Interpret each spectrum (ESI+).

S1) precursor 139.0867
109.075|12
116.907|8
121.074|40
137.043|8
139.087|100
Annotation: Ion C7H11N2O+, likely [M+H]+ of C7H10N2O; structure open. RT = 2.3 min.
Chance of each structure for C7H10N2O [M+H]+: [2-(methylamino)-3-pyridinyl]methanol, CNc1ncccc1CO: 13%; (5-ethenyl-1-methylimidazol-2-yl)methanol, C=Cc1cnc(CO)n1C: 7%; (3-amino-2-methyl-4-pyridinyl)methanol, Cc1nccc(CO)c1N: 6%; (5,6-dimethylpyrazin-2-yl)methanol, Cc1ncc(CO)nc1C: 5%; none of these: 69%

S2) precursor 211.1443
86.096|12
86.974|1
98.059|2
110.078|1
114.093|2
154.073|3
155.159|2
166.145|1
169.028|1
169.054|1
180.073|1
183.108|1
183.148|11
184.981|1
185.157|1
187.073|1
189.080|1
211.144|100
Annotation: The ion is C11H19N2O2+. Class: Carboxylic acids and derivatives. RT = 4.2 min.
Chance of each structure for C11H18N2O2 [M+H]+: Cyclo(proline-leucine), CC(C)CC1NC(=O)C2CCCN2C1=O: 19%; CCCCC1NC(=O)C2CCCN2C1=O: 5%; none of these: 76%

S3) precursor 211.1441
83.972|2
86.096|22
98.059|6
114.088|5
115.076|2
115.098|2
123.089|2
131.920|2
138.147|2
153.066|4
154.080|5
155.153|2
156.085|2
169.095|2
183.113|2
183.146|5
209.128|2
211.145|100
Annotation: The ion is C11H19N2O2+. RT = 5.1 min.
Chance of each structure for C11H18N2O2 [M+H]+: CCCCC1NC(=O)C2CCCN2C1=O: 10%; Cyclo(proline-leucine), CC(C)CC1NC(=O)C2CCCN2C1=O: 7%; none of these: 83%

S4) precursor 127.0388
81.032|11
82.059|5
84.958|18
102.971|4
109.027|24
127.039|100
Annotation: The ion is C6H7O3+. RT = 2.2 min

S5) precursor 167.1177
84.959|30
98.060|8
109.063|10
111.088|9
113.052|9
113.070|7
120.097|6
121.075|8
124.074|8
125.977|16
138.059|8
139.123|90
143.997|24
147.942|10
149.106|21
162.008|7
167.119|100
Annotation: Ion C9H15N2O+, likely [M+H]+ of C9H14N2O; structure open. RT = 1.3 min

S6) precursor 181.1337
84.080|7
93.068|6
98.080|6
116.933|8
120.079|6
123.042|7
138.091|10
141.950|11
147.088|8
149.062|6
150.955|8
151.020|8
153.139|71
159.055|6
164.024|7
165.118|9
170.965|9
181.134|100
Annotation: Ion C10H17N2O+, likely [M+H]+ of C10H16N2O; structure open. RT = 1.9 min

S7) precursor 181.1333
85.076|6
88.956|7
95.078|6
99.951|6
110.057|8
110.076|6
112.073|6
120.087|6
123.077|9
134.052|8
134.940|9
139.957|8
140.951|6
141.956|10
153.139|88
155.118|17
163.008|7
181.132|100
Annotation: Ion C10H17N2O+, likely [M+H]+ of C10H16N2O; structure open. RT = 1.6 min

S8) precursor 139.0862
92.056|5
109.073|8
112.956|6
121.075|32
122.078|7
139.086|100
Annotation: Ion C7H11N2O+, likely [M+H]+ of C7H10N2O; structure open. RT = 1.2 min.
Chance of each structure for C7H10N2O [M+H]+: [1-(1H-imidazol-5-yl)cyclopropyl]methanol, OCC1(c2cnc[nH]2)CC1: 9%; 3-(2-methyl-1H-imidazol-5-yl)prop-2-en-1-ol, Cc1ncc(C=CCO)[nH]1: 8%; 1-(1H-imidazol-2-yl)but-3-en-1-ol, C=CCC(O)c1ncc[nH]1: 4%; [2-(methylamino)-3-pyridinyl]methanol, CNc1ncccc1CO: 4%; none of these: 75%

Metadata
Mass spectrometer: maXis
This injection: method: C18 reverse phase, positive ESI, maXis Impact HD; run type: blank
Data set: HMP cultures full set
Keywords: bacteria, cultures, gut
MassIVE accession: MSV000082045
